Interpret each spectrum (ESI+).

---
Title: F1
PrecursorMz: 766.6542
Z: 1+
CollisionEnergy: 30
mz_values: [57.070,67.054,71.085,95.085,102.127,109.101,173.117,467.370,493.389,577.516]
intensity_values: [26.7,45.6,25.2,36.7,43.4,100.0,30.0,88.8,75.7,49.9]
annotation: ["C4H9+","C5H7+","C5H11+","C7H11+",null,"C8H13+","C9H17O3+",null,"C30H53O5+","C37H69O4+"]
Annotation: The ion is C46H88NO7+. Class: Glycerolipids. tR 1317 s.

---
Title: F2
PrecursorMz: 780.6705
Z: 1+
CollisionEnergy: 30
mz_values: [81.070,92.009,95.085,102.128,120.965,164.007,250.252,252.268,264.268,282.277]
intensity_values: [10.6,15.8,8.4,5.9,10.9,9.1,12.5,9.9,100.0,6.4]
annotation: ["C6H9+",null,"C7H11+","C6H16N+",null,null,"C17H32N+","C17H34N+","C18H34N+",null]
Annotation: Lipid HexCer 41:1;O2 (C47H91NO8, [M+H-H2O]+); chains and positions are not fixed. tR 1326 s.

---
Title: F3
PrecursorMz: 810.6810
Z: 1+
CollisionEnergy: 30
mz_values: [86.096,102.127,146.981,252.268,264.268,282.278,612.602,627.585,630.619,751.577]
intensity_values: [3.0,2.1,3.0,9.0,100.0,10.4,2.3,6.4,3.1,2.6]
annotation: [null,null,null,"C17H34N+","C18H34N+","C18H36NO+",null,null,null,null]
Annotation: Fragments are those of a hexosylceramide. Mass fits HexCer 18:1;O2/24:1, C48H91NO8, as [M+H]+. Double-bond positions are not determined. tR 1300 s.

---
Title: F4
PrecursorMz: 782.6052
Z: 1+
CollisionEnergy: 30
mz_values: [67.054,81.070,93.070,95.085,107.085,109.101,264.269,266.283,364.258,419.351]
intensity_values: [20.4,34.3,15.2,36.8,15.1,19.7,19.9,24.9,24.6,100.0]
annotation: ["C5H7+","C6H9+","C7H9+","C7H11+","C8H11+","C8H13+","C18H34N+","C18H36N+",null,"C27H47O3+"]
Annotation: The ion is C45H85NO7P+. Class: Glycerophospholipids. tR 1295 s.

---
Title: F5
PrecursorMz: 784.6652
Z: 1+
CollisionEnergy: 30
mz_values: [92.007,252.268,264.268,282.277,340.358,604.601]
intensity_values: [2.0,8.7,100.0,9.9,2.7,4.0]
annotation: [null,"C17H34N+","C18H34N+",null,null,"C40H78NO2+"]
Annotation: HexCer 18:1;O2/22:0, C46H89NO8, [M+H]+; hexosylceramide by its class-specific fragments. Double-bond positions are not determined. tR 1304 s.

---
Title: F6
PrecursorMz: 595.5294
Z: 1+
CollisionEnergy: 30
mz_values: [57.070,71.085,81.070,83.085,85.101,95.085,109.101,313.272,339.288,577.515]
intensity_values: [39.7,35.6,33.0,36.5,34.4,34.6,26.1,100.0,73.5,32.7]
annotation: ["C4H9+","C5H11+","C6H9+","C6H11+","C6H13+","C7H11+","C8H13+","C19H37O3+","C21H39O3+",null]
Annotation: Ion formula probably C37H71O5+. tR 1296 s.

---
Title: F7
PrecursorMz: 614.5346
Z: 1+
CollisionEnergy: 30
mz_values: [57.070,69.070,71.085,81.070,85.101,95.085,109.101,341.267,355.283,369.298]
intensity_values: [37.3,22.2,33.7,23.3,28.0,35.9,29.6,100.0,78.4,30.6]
annotation: ["C4H9+","C5H9+","C5H11+","C6H9+","C6H13+","C7H11+","C8H13+","C20H37O4+","C21H39O4+","C22H41O4+"]
Annotation: Ion formula probably C36H72NO6+. tR 1305 s.

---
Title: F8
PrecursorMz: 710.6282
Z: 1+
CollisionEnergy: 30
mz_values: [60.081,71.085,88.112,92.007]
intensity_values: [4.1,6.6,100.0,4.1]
annotation: [null,"C5H11+",null,null]
Annotation: Formula only (level 4): ion C43H84NO6+; adduct uncertain. tR 1297 s.

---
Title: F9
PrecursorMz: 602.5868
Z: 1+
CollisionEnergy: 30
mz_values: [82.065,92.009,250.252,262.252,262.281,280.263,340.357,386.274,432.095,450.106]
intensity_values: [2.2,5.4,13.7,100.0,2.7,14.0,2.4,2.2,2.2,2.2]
annotation: [null,null,"C17H32N+","C18H32N+",null,"C18H34NO+",null,null,null,null]
Annotation: The ion is C40H76NO2+. Class: Fatty Acyls. tR 1312 s.

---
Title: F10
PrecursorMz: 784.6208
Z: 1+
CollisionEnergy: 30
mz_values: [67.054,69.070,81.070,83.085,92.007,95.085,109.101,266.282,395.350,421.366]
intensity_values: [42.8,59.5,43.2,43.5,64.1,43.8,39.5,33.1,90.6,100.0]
annotation: ["C5H7+","C5H9+","C6H9+","C6H11+",null,"C7H11+","C8H13+",null,"C25H47O3+","C27H49O3+"]
Annotation: Lipid PE O-40:3 (C45H86NO7P, [M+H]+); chains and positions are not fixed. tR 1319 s.

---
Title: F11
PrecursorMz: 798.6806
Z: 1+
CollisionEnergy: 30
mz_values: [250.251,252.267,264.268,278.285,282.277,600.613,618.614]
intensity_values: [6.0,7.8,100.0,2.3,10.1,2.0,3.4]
annotation: ["C17H32N+","C17H34N+","C18H34N+",null,null,null,null]
Annotation: [M+H]+ of HexCer 18:1;O2/23:0, C47H91NO8 (rule-based lipid annotation). Double-bond positions are not determined. tR 1325 s.

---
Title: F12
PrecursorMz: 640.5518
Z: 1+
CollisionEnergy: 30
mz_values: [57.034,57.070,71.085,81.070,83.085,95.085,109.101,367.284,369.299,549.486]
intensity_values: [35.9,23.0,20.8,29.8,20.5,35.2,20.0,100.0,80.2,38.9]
annotation: ["C3H5O+","C4H9+","C5H11+","C6H9+","C6H11+","C7H11+","C8H13+","C22H39O4+","C22H41O4+","C35H65O4+ (loss of C3H9NO2)"]
Annotation: Ion formula probably C38H74NO6+. tR 1302 s.

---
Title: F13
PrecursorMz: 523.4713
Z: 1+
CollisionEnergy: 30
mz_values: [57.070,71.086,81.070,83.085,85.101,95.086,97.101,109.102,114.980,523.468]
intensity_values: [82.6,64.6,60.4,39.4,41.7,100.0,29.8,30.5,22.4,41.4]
annotation: ["C4H9+","C5H11+","C6H9+","C6H11+","C6H13+","C7H11+","C7H13+","C8H13+",null,"C33H63O4+ (precursor)"]
Annotation: The ion is C33H63O4+. Class: Glycerolipids. tR 1317 s.

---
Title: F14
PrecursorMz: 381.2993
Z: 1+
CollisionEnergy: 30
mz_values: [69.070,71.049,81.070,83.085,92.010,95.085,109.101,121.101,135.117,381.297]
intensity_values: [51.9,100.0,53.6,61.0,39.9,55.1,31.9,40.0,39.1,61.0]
annotation: ["C5H9+","C4H7O+","C6H9+","C6H11+",null,"C7H11+","C8H13+","C9H13+","C10H15+","C23H41O4+ (precursor)"]
Annotation: The ion is C23H41O4+. Possibly formed in the source. tR 1321 s.

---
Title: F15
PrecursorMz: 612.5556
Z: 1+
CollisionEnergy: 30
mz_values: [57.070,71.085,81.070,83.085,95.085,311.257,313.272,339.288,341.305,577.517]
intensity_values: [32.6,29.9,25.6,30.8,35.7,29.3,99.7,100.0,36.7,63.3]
annotation: ["C4H9+","C5H11+","C6H9+","C6H11+","C7H11+","C19H35O3+","C19H37O3+","C21H39O3+",null,"C37H69O4+ (loss of H2O + NH3)"]
Annotation: diacylglycerol; DG 34:1; C37H70O5; [M+NH4]+. tR 1299 s.

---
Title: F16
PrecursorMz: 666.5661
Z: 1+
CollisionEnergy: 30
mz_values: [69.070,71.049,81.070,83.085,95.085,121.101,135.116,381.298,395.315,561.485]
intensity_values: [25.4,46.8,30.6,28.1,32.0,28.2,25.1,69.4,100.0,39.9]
annotation: ["C5H9+","C4H7O+","C6H9+","C6H11+","C7H11+","C9H13+","C10H15+","C23H41O4+","C24H43O4+","C36H65O4+"]
Annotation: The ion is C40H76NO6+. Class: Glycerolipids. tR 1296 s.

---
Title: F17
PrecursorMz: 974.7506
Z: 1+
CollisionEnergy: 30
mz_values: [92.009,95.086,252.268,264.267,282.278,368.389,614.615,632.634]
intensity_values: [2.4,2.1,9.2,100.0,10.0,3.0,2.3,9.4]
annotation: [null,null,"C17H34N+","C18H34N+","C18H36NO+",null,null,"C42H82NO2+"]
Annotation: Ion C54H104NO13+, likely [M+H]+ of C54H103NO13; structure open. Class: Sphingolipids. tR 1326 s.

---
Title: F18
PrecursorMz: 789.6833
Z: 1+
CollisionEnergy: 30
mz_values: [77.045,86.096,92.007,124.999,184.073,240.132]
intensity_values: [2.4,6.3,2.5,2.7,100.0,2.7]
annotation: [null,"C5H12N+",null,null,"C5H15NO4P+",null]
Annotation: SM 40:0;O2, C45H93N2O6P, [M+H]+; sphingomyelin by its class-specific fragments. Sum composition; the individual chains are not resolved. tR 1311 s.

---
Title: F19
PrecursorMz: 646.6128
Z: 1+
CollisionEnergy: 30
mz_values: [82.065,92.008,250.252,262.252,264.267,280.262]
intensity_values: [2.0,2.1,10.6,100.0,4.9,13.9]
annotation: [null,null,"C17H32N+","C18H32N+","C18H34N+","C18H34NO+"]
Annotation: Ion C42H80NO3+, likely [M+H]+ of C42H79NO3; structure open. Class: Fatty Acyls. tR 1307 s.

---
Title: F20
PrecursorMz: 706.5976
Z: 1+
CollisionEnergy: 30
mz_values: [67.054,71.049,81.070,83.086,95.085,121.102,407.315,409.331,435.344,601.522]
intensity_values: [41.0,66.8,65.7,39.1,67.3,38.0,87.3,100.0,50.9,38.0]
annotation: ["C5H7+","C4H7O+","C6H9+","C6H11+","C7H11+","C9H13+","C25H43O4+","C25H45O4+",null,"C42H67NO+•"]
Annotation: The ion is C43H80NO6+. Class: Glycerolipids. tR 1322 s.

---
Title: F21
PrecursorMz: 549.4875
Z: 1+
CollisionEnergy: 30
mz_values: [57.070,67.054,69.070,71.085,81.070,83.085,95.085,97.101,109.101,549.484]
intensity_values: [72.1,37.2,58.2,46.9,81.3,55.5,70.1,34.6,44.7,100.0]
annotation: ["C4H9+","C5H7+","C5H9+","C5H11+","C6H9+","C6H11+","C7H11+","C7H13+","C8H13+","C35H65O4+ (precursor)"]
Annotation: Ion C35H65O4+, likely [M+H-H2O]+ of C35H66O5; structure open. Class: Glycerolipids. tR 1316 s.

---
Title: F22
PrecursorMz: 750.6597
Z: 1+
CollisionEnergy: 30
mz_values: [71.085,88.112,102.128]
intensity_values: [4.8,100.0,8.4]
annotation: ["C5H11+",null,null]
Annotation: Ion formula probably C46H88NO6+. tR 1307 s.

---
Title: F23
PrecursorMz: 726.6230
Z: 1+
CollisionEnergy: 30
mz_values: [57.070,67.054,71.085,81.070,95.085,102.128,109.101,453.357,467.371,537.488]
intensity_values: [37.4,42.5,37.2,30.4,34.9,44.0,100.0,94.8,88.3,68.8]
annotation: ["C4H9+","C5H7+","C5H11+","C6H9+","C7H11+",null,"C8H13+","C27H49O5+","C28H51O5+","C34H65O4+"]
Annotation: The ion is C43H84NO7+. Class: Glycerolipids. tR 1296 s.

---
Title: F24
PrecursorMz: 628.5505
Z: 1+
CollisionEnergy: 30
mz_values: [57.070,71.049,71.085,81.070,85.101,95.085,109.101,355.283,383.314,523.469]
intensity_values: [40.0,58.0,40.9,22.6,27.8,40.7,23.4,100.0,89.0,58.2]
annotation: ["C4H9+","C4H7O+","C5H11+","C6H9+","C6H13+","C7H11+","C8H13+","C21H39O4+","C23H43O4+",null]
Annotation: Ion C37H74NO6+, likely [M+NH4]+ of C37H70O6; structure open. Class: Glycerolipids. tR 1318 s.

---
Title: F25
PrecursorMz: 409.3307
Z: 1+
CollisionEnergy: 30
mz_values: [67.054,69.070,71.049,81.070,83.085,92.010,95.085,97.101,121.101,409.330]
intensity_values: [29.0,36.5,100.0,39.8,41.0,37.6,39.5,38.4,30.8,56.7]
annotation: ["C5H7+","C5H9+","C4H7O+","C6H9+","C6H11+",null,"C7H11+","C7H13+","C9H13+","C25H45O4+ (precursor)"]
Annotation: The ion is C25H45O4+. Possibly formed in the source. tR 1316 s.

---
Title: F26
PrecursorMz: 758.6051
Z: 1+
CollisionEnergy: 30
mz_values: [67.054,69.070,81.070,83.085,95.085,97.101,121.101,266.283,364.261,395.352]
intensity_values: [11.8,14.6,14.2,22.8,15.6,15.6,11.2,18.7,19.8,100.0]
annotation: ["C5H7+","C5H9+","C6H9+","C6H11+","C7H11+","C7H13+","C9H13+","C18H36N+","C18H39NO4P+","C25H47O3+"]
Annotation: Ion C43H85NO7P+, likely [M+H]+ of C43H84NO7P; structure open. Class: Glycerophospholipids. tR 1321 s.

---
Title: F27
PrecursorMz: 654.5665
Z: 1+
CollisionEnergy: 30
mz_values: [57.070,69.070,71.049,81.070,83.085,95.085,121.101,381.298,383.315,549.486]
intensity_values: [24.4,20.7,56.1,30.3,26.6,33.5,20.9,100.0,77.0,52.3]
annotation: ["C4H9+","C5H9+","C4H7O+","C6H9+","C6H11+","C7H11+","C9H13+","C23H41O4+","C23H43O4+","C35H65O4+"]
Annotation: Ion C39H76NO6+, likely [M+NH4]+ of C39H72O6; structure open. Class: Glycerolipids. tR 1320 s.

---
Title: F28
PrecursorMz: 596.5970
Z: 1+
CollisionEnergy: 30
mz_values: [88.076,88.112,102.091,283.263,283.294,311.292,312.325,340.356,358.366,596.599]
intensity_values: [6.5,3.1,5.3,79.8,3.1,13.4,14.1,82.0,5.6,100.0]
annotation: [null,null,null,"C18H35O2+",null,null,"C20H42NO+","C22H46NO+","C22H48NO2+","C38H78NO3+ (precursor)"]
Annotation: The ion is C38H78NO3+. tR 1300 s.

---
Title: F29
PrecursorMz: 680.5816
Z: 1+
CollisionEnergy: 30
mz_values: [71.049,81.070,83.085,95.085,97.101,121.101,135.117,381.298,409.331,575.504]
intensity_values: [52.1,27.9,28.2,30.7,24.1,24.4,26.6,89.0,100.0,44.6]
annotation: ["C4H7O+","C6H9+","C6H11+","C7H11+","C7H13+","C9H13+","C10H15+","C23H41O4+","C25H45O4+","C40H65NO+•"]
Annotation: The ion is C41H78NO6+. Class: Glycerolipids. tR 1318 s.

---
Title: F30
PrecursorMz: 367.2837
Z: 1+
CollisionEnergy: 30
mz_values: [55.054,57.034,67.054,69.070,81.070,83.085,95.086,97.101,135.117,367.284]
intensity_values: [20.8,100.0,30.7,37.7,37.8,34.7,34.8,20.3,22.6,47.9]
annotation: ["C4H7+","C3H5O+","C5H7+","C5H9+","C6H9+","C6H11+","C7H11+","C7H13+","C10H15+","C22H39O4+ (precursor)"]
Annotation: The ion is C22H39O4+. tR 1299 s.

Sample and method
Organism: Mus musculus
Acquired on: Thermo Q Exactive Orbitrap
Preparation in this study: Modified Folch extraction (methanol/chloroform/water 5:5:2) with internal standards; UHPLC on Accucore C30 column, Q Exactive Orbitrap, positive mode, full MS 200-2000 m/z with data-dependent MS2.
This injection: strain: 3T3-L1; material: differentiated adipocytes (cultured cells); dose: 100 uM; treatment: even-chain fatty acid mix (FA 16:0, FA 16:1(9Z)); genotype: wild type; time: 96 h
Study: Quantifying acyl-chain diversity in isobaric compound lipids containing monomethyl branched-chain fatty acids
